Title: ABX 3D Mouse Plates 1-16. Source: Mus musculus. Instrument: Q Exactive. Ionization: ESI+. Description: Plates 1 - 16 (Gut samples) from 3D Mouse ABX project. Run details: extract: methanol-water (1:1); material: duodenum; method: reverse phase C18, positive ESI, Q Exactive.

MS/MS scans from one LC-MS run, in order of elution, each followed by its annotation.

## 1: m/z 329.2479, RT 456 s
67.0547,8 C5H7+
81.0702,13 C6H9+
91.0545,7 C7H7+
93.0701,13 C7H9+
95.0858,12 C7H11+
105.0702,9 C8H9+
107.0857,11 C8H11+
109.1015,10 C8H13+
117.0700,7 C9H9+
119.0858,12 C9H11+
121.1015,13 C9H13+
131.0857,11 C10H11+
133.1014,14 C10H13+
135.1171,10 C10H15+
145.1016,9 C11H13+
147.1171,12 C11H15+
149.1331,7 C11H17+
159.1174,8 C12H15+
161.1330,12 C12H17+
163.1484,8 C12H19+
173.1329,11 C13H17+
175.1486,11 C13H19+
187.1484,7 C14H19+
201.1646,8 C15H21+
215.1801,9 C16H23+
269.2275,7 C20H29+ (loss of C2H4O2)
311.2367,8 C22H31O+ (loss of H2O)
329.2481,100 precursor
Annotation: Composition C22H33O2+; not identified further. (p = 1.00)

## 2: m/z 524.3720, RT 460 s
60.0813,6 C3H10N+
86.0967,19 C5H12N+
104.1072,76 C5H14NO+
105.1104,3
125.0002,7 C2H6O4P+
184.0738,100 C5H15NO4P+
185.0773,4
506.3613,4
524.3723,10 precursor
Annotation: Level 3: LPC 18:0 | C26H54NO7P | [M+H]+.

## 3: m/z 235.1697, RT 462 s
52.0597,6
52.9288,6
59.8945,6
81.0702,10 C6H9+
93.0703,8 C7H9+
97.8978,9
119.0861,8 C9H11+
121.1015,14 C9H13+
133.1013,11 C10H13+
135.1173,10 C10H15+
179.1078,9 C11H15O2+ (loss of C4H8)
217.1598,28 C15H21O+ (loss of H2O)
235.1702,100 precursor
Annotation: Composition C15H23O2+; not identified further. (p = 1.00)
